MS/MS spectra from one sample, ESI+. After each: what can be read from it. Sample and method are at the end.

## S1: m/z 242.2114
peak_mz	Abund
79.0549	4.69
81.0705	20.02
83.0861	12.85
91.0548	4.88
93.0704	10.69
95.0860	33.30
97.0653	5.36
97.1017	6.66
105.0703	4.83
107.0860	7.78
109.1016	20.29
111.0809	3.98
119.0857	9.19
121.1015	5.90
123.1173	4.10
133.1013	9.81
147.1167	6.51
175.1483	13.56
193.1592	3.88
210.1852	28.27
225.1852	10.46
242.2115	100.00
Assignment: Ion formula C14H28NO2+; adduct and structure open. Retention time: 9.3 min.
Assigned peaks: 242.2115: precursor | 225.1852: C14H25O2+ | 210.1852: C13H24NO+ | 193.1592: C13H21O+ | 175.1483: C13H19+ | 147.1167: C11H15+ | 133.1013: C10H13+ | 123.1173: C9H15+ | 121.1015: C9H13+ | 119.0857: C9H11+ | 111.0809: C7H11O+ | 109.1016: C8H13+ | 107.0860: C8H11+ | 105.0703: C8H9+ | 97.1017: C7H13+ | 97.0653: C6H9O+ | 95.0860: C7H11+ | 93.0704: C7H9+ | 91.0548: C7H7+ | 83.0861: C6H11+ | 81.0705: C6H9+ | 79.0549: C6H7+

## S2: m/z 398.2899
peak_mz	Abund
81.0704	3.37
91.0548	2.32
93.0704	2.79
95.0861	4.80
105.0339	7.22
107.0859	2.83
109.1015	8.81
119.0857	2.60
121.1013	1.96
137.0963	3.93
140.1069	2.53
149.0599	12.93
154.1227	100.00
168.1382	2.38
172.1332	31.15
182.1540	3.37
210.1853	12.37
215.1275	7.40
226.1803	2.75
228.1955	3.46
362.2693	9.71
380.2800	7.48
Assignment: Likely formula C22H39NO5 ([M+H]+, ion C22H40NO5+). Retention time: 9.4 min.
Assigned peaks: 380.2800: C22H38NO4+ | 362.2693: C22H36NO3+ | 215.1275: C11H19O4+ | 210.1853: C13H24NO+ | 172.1332: C9H18NO2+ | 154.1227: C9H16NO+ | 149.0599: C9H9O2+ | 109.1015: C8H13+ | 105.0339: C7H5O+ | 95.0861: C7H11+

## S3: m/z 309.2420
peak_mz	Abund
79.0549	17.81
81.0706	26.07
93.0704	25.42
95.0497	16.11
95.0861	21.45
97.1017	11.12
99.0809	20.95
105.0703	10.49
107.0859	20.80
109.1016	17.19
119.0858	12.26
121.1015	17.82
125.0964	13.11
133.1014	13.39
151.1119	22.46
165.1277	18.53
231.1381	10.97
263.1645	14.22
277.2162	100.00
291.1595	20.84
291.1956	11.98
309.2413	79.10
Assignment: Not annotated. Retention time: 9.5 min.

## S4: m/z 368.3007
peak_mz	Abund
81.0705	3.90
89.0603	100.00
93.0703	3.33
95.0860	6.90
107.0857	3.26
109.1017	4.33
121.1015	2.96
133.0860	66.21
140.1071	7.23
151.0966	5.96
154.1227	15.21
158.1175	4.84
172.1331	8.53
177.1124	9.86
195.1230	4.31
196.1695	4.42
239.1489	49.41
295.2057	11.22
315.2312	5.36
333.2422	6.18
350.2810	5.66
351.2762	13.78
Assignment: Likely formula C18H38O6 ([M+NH4]+, ion C18H42NO6+). Retention time: 9.5 min.
Chance of each structure for C18H38O6 [M+NH4]+: 3,6,9,12,15-Pentaoxatricosan-1-ol, CCCCCCCCOCCOCCOCCOCCOCCO: 0.43 | other: 0.57
Assigned peaks: 351.2762: C18H39O6+ | 239.1489: C10H23O6+ | 196.1695: C12H22NO+ | 195.1230: C8H19O5+ | 177.1124: C8H17O4+ | 172.1331: C9H18NO2+ | 158.1175: C8H16NO2+ | 154.1227: C9H16NO+ | 151.0966: C6H15O4+ | 133.0860: C6H13O3+ | 109.1017: C8H13+ | 95.0860: C7H11+ | 89.0603: C4H9O2+

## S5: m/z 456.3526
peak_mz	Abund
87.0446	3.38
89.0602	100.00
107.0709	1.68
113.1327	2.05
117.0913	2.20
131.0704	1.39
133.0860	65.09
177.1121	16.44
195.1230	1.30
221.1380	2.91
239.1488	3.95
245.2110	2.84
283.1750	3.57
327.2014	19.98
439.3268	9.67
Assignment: Likely formula C22H46O8 ([M+NH4]+, ion C22H50NO8+). Retention time: 9.5 min.
Chance of each structure for C22H46O8 [M+NH4]+: CCCCCCCCOCCOCCOCCOCCOCCOCCOCCO: 0.47 | CCCCC(CC)COCCOCCOCCOCCOCCOCCOCCO: 0.09 | other: 0.44
Assigned peaks: 439.3268: C22H47O8+ | 327.2014: C14H31O8+ | 177.1121: C8H17O4+ | 133.0860: C6H13O3+ | 89.0602: C4H9O2+

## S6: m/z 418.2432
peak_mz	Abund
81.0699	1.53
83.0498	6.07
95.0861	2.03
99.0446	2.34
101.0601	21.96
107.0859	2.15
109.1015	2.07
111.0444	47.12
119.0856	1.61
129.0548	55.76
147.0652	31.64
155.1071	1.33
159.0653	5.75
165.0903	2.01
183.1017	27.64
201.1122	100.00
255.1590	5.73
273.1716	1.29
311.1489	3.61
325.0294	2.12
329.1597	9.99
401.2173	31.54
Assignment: Ion formula C20H36NO8+; adduct and structure open. Retention time: 9.6 min.
Assigned peaks: 401.2173: C20H33O8+ | 329.1597: C16H25O7+ | 255.1590: C14H23O4+ | 201.1122: C10H17O4+ | 183.1017: C10H15O3+ | 159.0653: C7H11O4+ | 147.0652: C6H11O4+ | 129.0548: C6H9O3+ | 111.0444: C6H7O2+ | 101.0601: C5H9O2+ | 83.0498: C5H7O+

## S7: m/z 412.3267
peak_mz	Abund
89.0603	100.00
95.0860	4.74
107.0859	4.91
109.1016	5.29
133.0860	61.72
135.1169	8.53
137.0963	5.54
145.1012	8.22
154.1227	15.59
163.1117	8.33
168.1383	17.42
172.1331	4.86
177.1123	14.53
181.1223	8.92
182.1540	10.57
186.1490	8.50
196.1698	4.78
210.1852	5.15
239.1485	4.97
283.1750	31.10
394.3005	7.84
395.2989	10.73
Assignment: Likely formula C20H42O7 ([M+NH4]+, ion C20H46NO7+). Retention time: 9.6 min.
Chance of each structure for C20H42O7 [M+NH4]+: CCCCCCCCOCCOCCOCCOCCOCCOCCO: 0.43 | CCCCC(CC)COCCOCCOCCOCCOCCOCCO: 0.03 | other: 0.54
Assigned peaks: 283.1750: C12H27O7+ | 210.1852: C13H24NO+ | 196.1698: C12H22NO+ | 186.1490: C10H20NO2+ | 182.1540: C11H20NO+ | 181.1223: C11H17O2+ | 177.1123: C8H17O4+ | 172.1331: C9H18NO2+ | 168.1383: C10H18NO+ | 163.1117: C11H15O+ | 154.1227: C9H16NO+ | 145.1012: C11H13+ | 137.0963: C9H13O+ | 135.1169: C10H15+ | 133.0860: C6H13O3+ | 109.1016: C8H13+ | 107.0859: C8H11+ | 95.0860: C7H11+ | 89.0603: C4H9O2+

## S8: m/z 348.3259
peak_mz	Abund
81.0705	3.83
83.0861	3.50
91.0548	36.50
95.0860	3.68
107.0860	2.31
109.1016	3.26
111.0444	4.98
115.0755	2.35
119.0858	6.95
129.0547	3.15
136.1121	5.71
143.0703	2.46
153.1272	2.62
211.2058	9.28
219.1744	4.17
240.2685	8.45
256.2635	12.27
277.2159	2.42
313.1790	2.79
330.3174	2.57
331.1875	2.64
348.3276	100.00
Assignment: Ion formula C23H42NO+; adduct and structure open. Retention time: 9.6 min.
Assigned peaks: 348.3276: precursor | 330.3174: C23H40N+ | 256.2635: C16H34NO+ | 240.2685: C16H34N+ | 219.1744: C15H23O+ | 211.2058: C14H27O+ | 153.1272: C10H17O+ | 136.1121: C9H14N+ | 119.0858: C9H11+ | 109.1016: C8H13+ | 107.0860: C8H11+ | 95.0860: C7H11+ | 91.0548: C7H7+ | 83.0861: C6H11+ | 81.0705: C6H9+

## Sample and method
Source given for the study: environmental samples
Acquired on: Q Exactive
Preparation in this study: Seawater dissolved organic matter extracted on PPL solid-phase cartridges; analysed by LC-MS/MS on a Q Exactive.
Study design: Coastal seawater dissolved organic matter extracted by solid phase (PPL) from Hawaii sites was profiled by non-targeted LC-MS/MS. Samples come from two surveys (SMART and MBHUI) with blanks and QC runs.
Setting: coastal survey (MBHUI)
Extract: PPL solid phase extraction
Material: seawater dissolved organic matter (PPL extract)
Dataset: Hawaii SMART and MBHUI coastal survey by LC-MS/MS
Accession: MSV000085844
